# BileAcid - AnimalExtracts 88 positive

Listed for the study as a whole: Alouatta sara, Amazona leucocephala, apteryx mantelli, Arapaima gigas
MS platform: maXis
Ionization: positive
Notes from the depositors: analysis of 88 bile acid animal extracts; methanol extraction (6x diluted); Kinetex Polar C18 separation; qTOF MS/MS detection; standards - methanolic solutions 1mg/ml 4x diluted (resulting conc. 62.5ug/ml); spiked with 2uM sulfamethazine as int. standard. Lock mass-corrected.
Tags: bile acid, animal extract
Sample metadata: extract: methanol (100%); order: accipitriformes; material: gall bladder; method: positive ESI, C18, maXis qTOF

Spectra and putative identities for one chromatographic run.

{"id": "F1", "prec_mz": 704.0430, "z": "1+", "rt_seconds": 136, "MZ": [644.009,602.021,645.024,622.029,380.140,603.037], "rel_int": [1.000,0.295,0.134,0.102,0.059,0.053], "assignment": ["C18H18ClF3NO19+ (CH4N2O lost)","","C17H20ClF2N2O20+ (C2H2FN lost)","","",""]}
Annotation: Formula only (level 4): C19H21ClF3N3O20, [M+H]+.

{"id": "F2", "prec_mz": 514.2836, "z": "1+", "rt_seconds": 216, "MZ": [335.238,227.143,317.224,126.021,208.065,253.158,460.251,235.146,183.116,209.132,225.162,185.134,336.243,318.231,197.133,352.154,145.104,462.264], "rel_int": [1.000,0.703,0.655,0.566,0.563,0.351,0.343,0.336,0.316,0.311,0.291,0.270,0.247,0.204,0.181,0.174,0.172,0.169], "assignment": ["C24H31O+","C16H19O+","","C2H8NO3S+","","C18H21O+","C26H38NO4S+ (3 H2O lost)","","","C16H17+","","","","","C15H17+","","C8H17S+",""]}
Annotation: Ion formula C26H44NO7S+; adduct and structure open. (p = 1.00)

{"id": "F3", "prec_mz": 532.2943, "z": "1+", "rt_seconds": 236, "MZ": [478.263,335.237,253.195,460.250,126.022,307.242,479.267,353.248,199.149,197.133,224.060,213.164,411.250,148.004,159.116,225.129,336.240,461.256], "rel_int": [1.000,0.564,0.334,0.332,0.301,0.285,0.275,0.216,0.215,0.202,0.198,0.186,0.177,0.143,0.141,0.130,0.125,0.116], "assignment": ["C26H40NO5S+ (3 H2O lost)","C24H31O+","C19H25+","C26H38NO4S+ (H8O4 lost)","C2H8NO3S+","C23H31+","","C24H33O2+","C15H19+","C15H17+","","C16H21+","","","C12H15+","","",""]}
Annotation: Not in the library, but it fragments like a known compound (CC(CCC(O)C(C)C(=O)NCCS(=O)(=O)O)C1CCC2C3C(O)CC4CC(O)CCC4(C)C3CC(O)C12C) offset by -42.0470 = -C3H6. Ion C26H46NO8S+, neutral C26H45NO8S. The formula is firmer than the structure.

{"id": "F4", "prec_mz": 478.2621, "z": "1+", "rt_seconds": 286, "MZ": [353.249,217.159,335.237,126.022,208.064,177.127,478.264,342.174,199.148,161.097,175.113,159.116,175.148,354.251,171.117,229.157,157.100,295.208], "rel_int": [1.000,0.591,0.575,0.573,0.495,0.298,0.275,0.236,0.229,0.227,0.203,0.199,0.195,0.187,0.179,0.171,0.166,0.155], "assignment": ["C24H33O2+","C15H21O+","C24H31O+","C2H8NO3S+","C7H14NO4S+","C12H17O+","C26H40NO5S+ precursor","C17H28NO4S+","C15H19+","C11H13O+","","C12H15+","C13H19+","","C13H15+","","","C18H31OS+"]}
Annotation: Ion C26H40NO5S+, likely [M+H]+ of C26H39NO5S; structure open. Likely class: Steroids and steroid derivatives. (p = 0.91).
Structure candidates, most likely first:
  0.17 CC(CCC(=O)NCCS(=O)(=O)O)C1CCC2C3C=CC4=CC(=O)CCC4(C)C3CCC12C as [M+H]+ (in silico)
  0.06 CC(CCC(=O)NCCS(=O)(=O)O)C1CCC2C3C(O)CC4=CC(=O)CCC4(C)C3CCC12C as [M+H-H2O]+
  0.77 none of these

{"id": "F5", "prec_mz": 580.3277, "z": "1+", "rt_seconds": 288, "MZ": [148.004,526.294,527.299,544.307,562.314,580.327,528.296,563.323,545.310,150.001,578.282,524.278,401.284,542.287,400.294,506.317,419.298,418.198], "rel_int": [1.000,0.793,0.291,0.279,0.190,0.089,0.074,0.074,0.070,0.047,0.037,0.035,0.035,0.034,0.033,0.033,0.024,0.023], "assignment": ["C2H7NNaO3S+","","","","","C29H51NNaO7S+ precursor","","","","","","","","","","","",""]}
Annotation: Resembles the [M+Na]+ spectrum of (((3a,7a,14a)-3,7,14-trihydroxy-24-oxocholan-24-yl)amino)ethanesulfonic acid (CC(CCC(=O)NCCS(=O)(=O)O)C1CCC2(O)C3C(O)CC4CC(O)CCC4(C)C3CCC12C, m/z 538.2809); the precursor differs by +C3H6. That gives C29H51NO7S ([M+Na]+). Treat the relationship as a lead only.

{"id": "F6", "prec_mz": 539.3002, "z": "1+", "rt_seconds": 314, "MZ": [459.345,441.333,460.348,442.336,443.335,477.356,461.351,457.334,365.317,381.318,161.135], "rel_int": [1.000,0.930,0.305,0.245,0.059,0.054,0.044,0.019,0.013,0.012,0.012], "assignment": ["C27H48NaO4+ (SO3 lost)","C27H46NaO3+ (H2O4S lost)","","","","","","","","",""]}
Annotation: Ion C27H48NaO7S+, likely [M+Na]+ of C27H48O7S; structure open. Likely class: Steroids and steroid derivatives. (p = 0.98)

{"id": "F7", "prec_mz": 481.2979, "z": "1+", "rt_seconds": 314, "MZ": [365.321,463.287,383.330,147.117,145.101,213.164,255.211,199.148,253.195,366.323,159.117,161.134,173.133,257.227,227.179,215.179,201.164,133.101], "rel_int": [1.000,0.607,0.595,0.510,0.476,0.422,0.380,0.323,0.301,0.276,0.246,0.244,0.244,0.240,0.237,0.216,0.214,0.204], "assignment": ["","C27H43O4S+ (H2O lost)","C27H43O+ (H2O4S lost)","C11H15+","C11H13+","C16H21+","C19H27+","C15H19+","C19H25+","","C12H15+","","C13H17+","C19H29+","C17H23+","C16H23+","C15H21+","C10H13+"]}
Annotation: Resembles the [M+H-2H2O]+ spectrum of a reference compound (CC(CCCC(C)(O)COS(=O)(=O)O)C1CCC2C3C(O)CC4CC(O)CCC4(C)C3CC(O)C12C, m/z 497.2931); the precursor differs by -O. Ion formula C27H45O5S+. Treat the relationship as a lead only.

{"id": "F8", "prec_mz": 383.3308, "z": "1+", "rt_seconds": 315, "MZ": [365.321,281.225,213.164,227.180,255.210,199.148,147.116,173.132,366.326,253.196,215.177,171.116,201.164,159.116,254.203,161.131,145.102,187.149], "rel_int": [1.000,0.537,0.509,0.416,0.340,0.327,0.316,0.284,0.284,0.258,0.239,0.232,0.230,0.202,0.195,0.190,0.175,0.168], "assignment": ["C27H41+ (H2O lost)","","C16H21+","C17H23+","C19H27+","C15H19+","C11H15+","C13H17+","","C19H25+","","C13H15+","C15H21+","C12H15+","C19H26+•","","C11H13+","C14H19+"]}
Annotation: Ion formula C27H43O+; adduct and structure open. May be an in-source fragment. (p = 1.00)

{"id": "F9", "prec_mz": 224.1069, "z": "1+", "rt_seconds": 327, "MZ": [167.073,168.080,196.112,169.083,180.080,197.113,224.107,195.104,181.085,166.064], "rel_int": [1.000,0.724,0.260,0.096,0.087,0.058,0.035,0.030,0.022,0.019], "assignment": ["C12H9N+•","C12H10N+ (C3H4O lost)","C14H14N+ (CO lost)","","","","C15H14NO+ precursor","","",""]}
Annotation: Ion C15H14NO+, likely [M+H]+ of C15H13NO; structure open. (p = 0.99).
Structure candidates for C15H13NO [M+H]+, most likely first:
  0.45 9-ethylcarbazole-3-carbaldehyde, CCn1c2ccccc2c2cc(C=O)ccc21
  0.05 7-ethyl-9H-carbazole-3-carbaldehyde, CCc1ccc2c(c1)[nH]c1ccc(C=O)cc12
  0.50 none of these

{"id": "F10", "prec_mz": 356.2430, "z": "1+", "rt_seconds": 384, "MZ": [177.091,147.080,149.060,119.086,178.095,191.071,192.075,150.062,133.064,120.090,129.071,148.082,107.051,165.094,338.345,135.044,136.051], "rel_int": [1.000,0.330,0.261,0.252,0.123,0.037,0.033,0.028,0.024,0.021,0.019,0.018,0.017,0.015,0.015,0.012,0.010], "assignment": ["C11H13O2+ from *Cc1cc2c(cc1CCC)OCO2","C10H11O+","C9H9O2+","C9H11+","","","","","","","","","","","","C8H7O2+ methylenedioxybenzyl or methoxybenzoyl",""]}
Annotation: C19H30O5, seen as [M+NH4]+. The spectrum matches Piperonyl butoxide, CCCCOCCOCCOCc1cc2c(cc1CCC)OCO2 (MSI level 2).

{"id": "F11", "prec_mz": 538.5208, "z": "1+", "rt_seconds": 558, "MZ": [264.268,282.280,265.271,252.268,283.280,281.295,256.263,299.307,520.509,266.280,109.101,284.286,239.239,253.275,95.084,121.098], "rel_int": [1.000,0.258,0.215,0.138,0.062,0.034,0.030,0.021,0.021,0.020,0.019,0.016,0.014,0.013,0.011,0.010], "assignment": ["C18H34N+","C18H36NO+","","C17H34N+","","","","","","","","","","","",""]}
Annotation: Head-group and chain ions give ceramide: Cer 18:1;O2/16:0, C34H67NO3, [M+H]+. Double-bond positions are not determined.

{"id": "F12", "prec_mz": 520.5090, "z": "1+", "rt_seconds": 558, "MZ": [264.268,282.279,265.274,252.268,283.288,299.060,135.114,266.247,182.108,303.094], "rel_int": [1.000,0.159,0.118,0.086,0.046,0.028,0.025,0.023,0.019,0.017], "assignment": ["C18H34N+","C18H36NO+","","C17H34N+","","","","","",""]}
Annotation: ceramide; Cer 18:1;O2/16:0; C34H67NO3; [M+H-H2O]+.

{"id": "F13", "prec_mz": 247.1666, "z": "1+", "rt_seconds": 731, "MZ": [124.087,148.087,165.111,107.060,149.091,206.140,189.117,125.093,108.085,198.132,205.123,230.135,191.131,203.131,190.105], "rel_int": [1.000,0.164,0.134,0.120,0.087,0.070,0.068,0.049,0.041,0.036,0.036,0.032,0.031,0.031,0.031], "assignment": ["C6H10N3+","C8H10N3+ (C4H9N3 lost)","","C6H7N2+","","C10H16N5+ (C2H3N lost)","","","","","","","","",""]}
Annotation: Ion formula C12H19N6+; adduct and structure open. Another ion of the same compound would help confirm this. (p = 0.96)
